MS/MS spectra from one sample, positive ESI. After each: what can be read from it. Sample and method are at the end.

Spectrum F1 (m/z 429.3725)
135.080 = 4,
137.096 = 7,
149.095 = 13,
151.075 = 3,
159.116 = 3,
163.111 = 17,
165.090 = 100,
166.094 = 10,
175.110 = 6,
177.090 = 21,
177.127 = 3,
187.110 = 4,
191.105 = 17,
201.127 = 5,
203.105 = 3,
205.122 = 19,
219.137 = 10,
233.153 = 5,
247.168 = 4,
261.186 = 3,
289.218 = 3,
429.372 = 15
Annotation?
Ion formula C29H49O2+; adduct and structure open. Likely class: Prenol lipids. Retention time: 639 s.
Peak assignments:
135.080 C9H11O+
137.096 C9H13O+
149.095 C10H13O+
163.111 C11H15O+
165.090 C10H13O2+
175.110 C12H15O+
177.090 C11H13O2+
191.105 C12H15O2+
201.127 C14H17O+
205.122 C13H17O2+
219.137 C14H19O2+
233.153 C15H21O2+ (C14H28 lost)
247.168 C16H23O2+ (C13H26 lost)
429.372 precursor

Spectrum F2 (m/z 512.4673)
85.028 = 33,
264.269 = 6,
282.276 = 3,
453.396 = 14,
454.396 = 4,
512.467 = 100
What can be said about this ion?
Ion formula C31H62NO4+; adduct and structure open. Likely class: Fatty Acyls. Retention time: 643 s.
Peak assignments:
85.028 C4H5O2+
282.276 C18H36NO+
512.467 precursor

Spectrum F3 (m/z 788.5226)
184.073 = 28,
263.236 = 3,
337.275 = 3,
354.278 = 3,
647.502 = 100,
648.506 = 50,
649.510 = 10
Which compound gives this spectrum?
Ion formula C45H75NO8P+; adduct and structure open. Likely class: Glycerophospholipids. Retention time: 617 s.
Peak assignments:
184.073 C5H15NO4P+
647.502 C43H67O4+ (C2H8NO4P lost)

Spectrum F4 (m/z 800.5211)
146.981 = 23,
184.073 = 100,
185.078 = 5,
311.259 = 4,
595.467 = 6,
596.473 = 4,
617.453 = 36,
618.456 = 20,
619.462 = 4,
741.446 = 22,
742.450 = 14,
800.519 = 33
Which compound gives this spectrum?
Ion formula C44H76NNaO8P+; adduct and structure open. Likely class: Glycerophospholipids. Retention time: 625 s.
Peak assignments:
146.981 C2H5NaO4P+
741.446 C41H67NaO8P+ (C3H9N lost)
742.450 C41H68NaO8P+•
800.519 precursor

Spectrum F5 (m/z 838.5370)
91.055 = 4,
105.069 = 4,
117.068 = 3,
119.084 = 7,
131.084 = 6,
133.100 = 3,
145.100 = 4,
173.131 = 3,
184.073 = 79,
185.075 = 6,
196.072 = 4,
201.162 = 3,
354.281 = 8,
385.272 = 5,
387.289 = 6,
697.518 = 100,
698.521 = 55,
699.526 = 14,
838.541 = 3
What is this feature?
Ion formula C49H77NO8P+; adduct and structure open. Likely class: Glycerophospholipids. Retention time: 613 s.
Peak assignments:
105.069 C8H9+
119.084 C9H11+
131.084 C10H11+
184.073 C5H15NO4P+
196.072 C6H15NO4P+
385.272 C25H37O3+
697.518 C47H69O4+ (C2H8NO4P lost)
838.541 precursor

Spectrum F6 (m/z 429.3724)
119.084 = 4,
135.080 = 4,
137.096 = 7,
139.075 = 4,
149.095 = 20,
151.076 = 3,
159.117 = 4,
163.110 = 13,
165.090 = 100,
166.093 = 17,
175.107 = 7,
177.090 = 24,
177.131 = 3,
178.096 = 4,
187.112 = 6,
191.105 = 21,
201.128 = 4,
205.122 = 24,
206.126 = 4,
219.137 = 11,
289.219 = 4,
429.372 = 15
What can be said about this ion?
Ion formula C29H49O2+; adduct and structure open. Likely class: Prenol lipids. Retention time: 633 s.
Peak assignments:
135.080 C9H11O+
137.096 C9H13O+
149.095 C10H13O+
163.110 C11H15O+
165.090 C10H13O2+
177.090 C11H13O2+
187.112 C13H15O+
191.105 C12H15O2+
205.122 C13H17O2+
219.137 C14H19O2+
429.372 precursor

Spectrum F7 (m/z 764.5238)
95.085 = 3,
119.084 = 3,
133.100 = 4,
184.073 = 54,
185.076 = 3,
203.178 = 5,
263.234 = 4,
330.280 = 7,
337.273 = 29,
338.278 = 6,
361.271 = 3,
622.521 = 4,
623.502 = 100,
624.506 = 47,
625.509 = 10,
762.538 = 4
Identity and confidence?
Ion formula C43H75NO8P+; adduct and structure open. Likely class: Glycerophospholipids. Retention time: 633 s.
Peak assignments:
133.100 C10H13+
184.073 C5H15NO4P+
203.178 C15H23+
337.273 C21H37O3+
623.502 C41H67O4+ (C2H8NO4P lost)

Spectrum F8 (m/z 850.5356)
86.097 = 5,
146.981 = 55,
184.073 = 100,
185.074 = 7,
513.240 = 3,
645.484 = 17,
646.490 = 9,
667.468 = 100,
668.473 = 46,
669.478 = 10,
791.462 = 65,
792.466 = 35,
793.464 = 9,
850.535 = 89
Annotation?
Ion formula C48H78NNaO8P+; adduct and structure open. Likely class: Glycerophospholipids. Retention time: 615 s.
Peak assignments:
86.097 C5H12N+
146.981 C2H5NaO4P+
791.462 C45H69NaO8P+ (C3H9N lost)
792.466 C45H70NaO8P+•
850.535 precursor

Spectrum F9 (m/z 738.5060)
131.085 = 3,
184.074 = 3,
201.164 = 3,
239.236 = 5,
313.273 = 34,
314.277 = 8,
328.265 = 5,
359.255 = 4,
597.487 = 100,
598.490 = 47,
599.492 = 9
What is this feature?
Level 3: PE 36:5 | C41H72NO8P | [M+H]+. Retention time: 640 s.
Peak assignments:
239.236 C16H31O+
313.273 C19H37O3+
359.255 C23H35O3+
597.487 C39H65O4+ (C2H8NO4P lost)

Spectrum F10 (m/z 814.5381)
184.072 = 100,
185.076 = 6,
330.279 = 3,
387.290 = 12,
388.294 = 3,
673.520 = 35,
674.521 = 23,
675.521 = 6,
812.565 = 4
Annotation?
Ion formula C47H77NO8P+; adduct and structure open. Likely class: Glycerophospholipids. Retention time: 625 s.
Peak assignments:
184.072 C5H15NO4P+
387.290 C28H37N+•
673.520 C45H69O4+ (C2H8NO4P lost)
674.521 C41H73NO4P+ (C6H4O4 lost)

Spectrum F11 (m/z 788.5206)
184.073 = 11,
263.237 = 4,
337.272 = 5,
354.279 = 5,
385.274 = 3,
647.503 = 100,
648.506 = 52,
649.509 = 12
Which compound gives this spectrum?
Ion formula C45H75NO8P+; adduct and structure open. Likely class: Glycerophospholipids. Retention time: 618 s.
Peak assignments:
184.073 C5H15NO4P+
263.237 C18H31O+
337.272 C21H37O3+
354.279 C24H36NO+
647.503 C43H67O4+ (C2H8NO4P lost)

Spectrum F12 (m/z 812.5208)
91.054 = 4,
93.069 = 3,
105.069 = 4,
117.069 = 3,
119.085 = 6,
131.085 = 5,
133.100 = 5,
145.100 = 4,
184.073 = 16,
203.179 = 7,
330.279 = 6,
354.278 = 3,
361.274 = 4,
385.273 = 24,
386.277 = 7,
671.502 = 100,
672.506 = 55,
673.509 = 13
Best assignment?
Ion formula C47H75NO8P+; adduct and structure open. Likely class: Glycerophospholipids. Retention time: 608 s.
Peak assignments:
119.085 C9H11+
131.085 C10H11+
133.100 C10H13+
184.073 C5H15NO4P+
203.179 C15H23+
330.279 C22H36NO+
385.273 C25H37O3+
671.502 C45H67O4+ (C2H8NO4P lost)
672.506 C41H71NO4P+ (C6H4O4 lost)

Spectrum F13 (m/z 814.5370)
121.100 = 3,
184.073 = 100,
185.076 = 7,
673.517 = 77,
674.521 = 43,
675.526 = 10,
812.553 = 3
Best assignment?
Ion formula C47H77NO8P+; adduct and structure open. Likely class: Glycerophospholipids. Retention time: 630 s.
Peak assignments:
184.073 C5H15NO4P+
673.517 C45H69O4+ (C2H8NO4P lost)

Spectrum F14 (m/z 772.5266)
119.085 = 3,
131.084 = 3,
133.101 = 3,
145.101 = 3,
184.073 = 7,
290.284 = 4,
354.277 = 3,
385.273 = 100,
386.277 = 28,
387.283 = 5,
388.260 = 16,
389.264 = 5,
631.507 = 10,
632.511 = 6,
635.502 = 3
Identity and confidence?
Ion formula C45H75NO7P+; adduct and structure open. Likely class: Glycerophospholipids. Retention time: 640 s.
Peak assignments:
184.073 C5H15NO4P+
290.284 C20H36N+
385.273 C25H37O3+
631.507 C43H67O3+ (C2H8NO4P lost)
632.511 C39H71NO3P+ (C6H4O4 lost)

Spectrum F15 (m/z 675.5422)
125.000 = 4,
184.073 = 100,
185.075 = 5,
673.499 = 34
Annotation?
[M+H]+ of SM 32:1;O2, C37H75N2O6P (rule-based lipid annotation). Retention time: 619 s.
Peak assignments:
125.000 C2H6O4P+
184.073 C5H15NO4P+

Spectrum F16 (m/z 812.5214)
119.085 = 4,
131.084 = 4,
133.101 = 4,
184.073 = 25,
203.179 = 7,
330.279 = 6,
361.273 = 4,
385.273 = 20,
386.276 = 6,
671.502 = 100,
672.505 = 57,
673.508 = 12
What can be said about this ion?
Ion formula C47H75NO8P+; adduct and structure open. Likely class: Glycerophospholipids. Retention time: 607 s.
Peak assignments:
119.085 C9H11+
184.073 C5H15NO4P+
203.179 C15H23+
330.279 C22H36NO+
385.273 C25H37O3+
671.502 C45H67O4+ (C2H8NO4P lost)

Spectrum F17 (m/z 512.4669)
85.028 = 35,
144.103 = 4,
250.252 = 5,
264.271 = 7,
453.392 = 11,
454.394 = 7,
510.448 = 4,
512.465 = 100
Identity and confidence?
Ion formula C31H62NO4+; adduct and structure open. Likely class: Fatty Acyls. Retention time: 642 s.
Peak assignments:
85.028 C4H5O2+
250.252 C17H32N+
453.392 C28H53O4+ (C3H9N lost)
512.465 precursor

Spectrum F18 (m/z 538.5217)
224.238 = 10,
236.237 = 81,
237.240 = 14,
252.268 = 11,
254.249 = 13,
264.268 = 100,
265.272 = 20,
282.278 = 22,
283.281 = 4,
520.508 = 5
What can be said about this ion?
Best ion formula, uncertain: C34H68NO3+. This ion alone may not settle the call. Retention time: 681 s.
Peak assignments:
236.237 C16H30N+
252.268 C17H34N+
264.268 C18H34N+
282.278 C18H36NO+
520.508 C34H66NO2+ (H2O lost)

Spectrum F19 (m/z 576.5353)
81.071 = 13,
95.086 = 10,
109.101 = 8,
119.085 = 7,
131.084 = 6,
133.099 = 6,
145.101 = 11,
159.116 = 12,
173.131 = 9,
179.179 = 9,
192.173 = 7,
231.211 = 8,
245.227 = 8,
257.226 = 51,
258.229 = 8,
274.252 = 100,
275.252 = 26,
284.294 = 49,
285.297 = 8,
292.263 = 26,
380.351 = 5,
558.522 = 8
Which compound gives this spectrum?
Likely formula C37H69NO3 ([M+H]+, ion C37H70NO3+). Likely class: Sphingolipids. Retention time: 687 s.
Peak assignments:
95.086 C7H11+
109.101 C8H13+
119.085 C9H11+
131.084 C10H11+
159.116 C12H15+
173.131 C13H17+
179.179 C13H23+
192.173 C13H22N+
231.211 C17H27+
257.226 C19H29+
274.252 C19H32N+
284.294 C18H38NO+
292.263 C19H34NO+
380.351 C24H46NO2+ (C13H24O lost)
558.522 C37H68NO2+ (H2O lost)

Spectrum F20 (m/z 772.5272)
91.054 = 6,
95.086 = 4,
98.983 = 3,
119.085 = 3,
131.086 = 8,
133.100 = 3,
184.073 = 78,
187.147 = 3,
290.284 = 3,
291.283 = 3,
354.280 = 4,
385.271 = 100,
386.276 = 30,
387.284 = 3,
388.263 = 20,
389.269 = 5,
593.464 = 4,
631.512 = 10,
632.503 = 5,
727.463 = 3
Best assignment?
Ion formula C45H75NO7P+; adduct and structure open. Likely class: Glycerophospholipids. Retention time: 658 s.
Peak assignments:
91.054 C7H7+
184.073 C5H15NO4P+
388.263 C27H34NO+
632.503 C42H66NO3+ (C3H9O4P lost)

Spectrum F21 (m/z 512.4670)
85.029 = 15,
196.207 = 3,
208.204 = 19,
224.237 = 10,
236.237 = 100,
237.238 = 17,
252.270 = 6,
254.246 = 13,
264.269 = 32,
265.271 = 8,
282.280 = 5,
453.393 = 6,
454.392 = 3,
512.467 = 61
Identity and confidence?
Ion formula C31H62NO4+; adduct and structure open. Retention time: 648 s.
Peak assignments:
85.029 C4H5O2+
208.204 C14H26N+
224.237 C15H30N+
236.237 C16H30N+
254.246 C16H32NO+
264.269 C18H34N+
453.393 C28H53O4+ (C3H9N lost)
512.467 precursor

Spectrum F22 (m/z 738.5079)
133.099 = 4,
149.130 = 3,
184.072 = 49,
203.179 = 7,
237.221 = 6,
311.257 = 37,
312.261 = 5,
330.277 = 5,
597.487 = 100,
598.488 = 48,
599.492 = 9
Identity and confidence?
Ion formula C41H73NO8P+; adduct and structure open. Likely class: Glycerophospholipids. Retention time: 624 s.
Peak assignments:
184.072 C5H15NO4P+
203.179 C15H23+
237.221 C16H29O+
311.257 C19H35O3+
330.277 C22H36NO+
597.487 C39H65O4+ (C2H8NO4P lost)

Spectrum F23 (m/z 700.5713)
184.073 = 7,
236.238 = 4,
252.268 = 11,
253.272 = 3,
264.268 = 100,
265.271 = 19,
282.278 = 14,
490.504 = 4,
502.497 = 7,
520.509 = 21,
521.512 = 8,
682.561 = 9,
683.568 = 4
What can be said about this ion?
Head-group and chain ions give hexosylceramide: HexCer 18:1;O2/16:0, C40H77NO8, [M+H]+. Retention time: 626 s.
Peak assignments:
252.268 C17H34N+
264.268 C18H34N+
282.278 C18H36NO+
502.497 C34H64NO+ (C6H14O7 lost)
520.509 C34H66NO2+ (C6H12O6 lost)
682.561 C40H76NO7+ (H2O lost)

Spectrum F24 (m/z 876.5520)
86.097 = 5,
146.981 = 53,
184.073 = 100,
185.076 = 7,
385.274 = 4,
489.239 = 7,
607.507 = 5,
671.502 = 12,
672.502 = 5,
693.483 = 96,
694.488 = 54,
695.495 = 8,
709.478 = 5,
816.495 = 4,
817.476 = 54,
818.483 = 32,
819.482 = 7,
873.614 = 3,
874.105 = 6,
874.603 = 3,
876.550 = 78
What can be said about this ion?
Ion formula C50H80NNaO8P+; adduct and structure open. Likely class: Glycerophospholipids. Retention time: 647 s.
Peak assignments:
146.981 C2H5NaO4P+
489.239 C27H38O6P+
694.488 C41H70NNaO4P+ (C9H10O4 lost)
817.476 C47H71NaO8P+ (C3H9N lost)
818.483 C47H72NaO8P+•
876.550 precursor

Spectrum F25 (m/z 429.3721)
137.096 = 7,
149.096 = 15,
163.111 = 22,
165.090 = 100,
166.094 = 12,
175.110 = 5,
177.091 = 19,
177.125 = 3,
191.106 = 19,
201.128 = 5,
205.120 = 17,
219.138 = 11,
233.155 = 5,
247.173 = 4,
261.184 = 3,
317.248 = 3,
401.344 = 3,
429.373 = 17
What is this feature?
Ion formula C29H49O2+; adduct and structure open. Likely class: Prenol lipids. Retention time: 631 s.
Peak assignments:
149.096 C10H13O+
163.111 C11H15O+
165.090 C10H13O2+
175.110 C12H15O+
177.091 C11H13O2+
191.106 C12H15O2+
201.128 C14H17O+
205.120 C13H17O2+
219.138 C14H19O2+
429.373 precursor

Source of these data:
Source given for the study: food metagenome
Acquired on: maXis
Preparation in this study: Global FoodOmics ethanol extraction; C18 reversed-phase UHPLC; Bruker maXis Impact QTOF, positive polarity data-dependent LC-MS/MS.
Study design: Untargeted LC-MS/MS foodomics survey of many different foods (plants, meats, fish, teas, nuts) extracted with ethanol. Each sample is a different food item, so the design is a catalogue of food types rather than an intervention.
Method: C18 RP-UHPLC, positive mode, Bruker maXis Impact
Extract: ethanol
Food type: Catfish_cooked_NS_as_to_cooking_method
Setting: food
Material: african catfish
Dataset: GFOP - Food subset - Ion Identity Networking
Tags: GFOP, Food, FoodOmics, untargeted metabolomics
Accession: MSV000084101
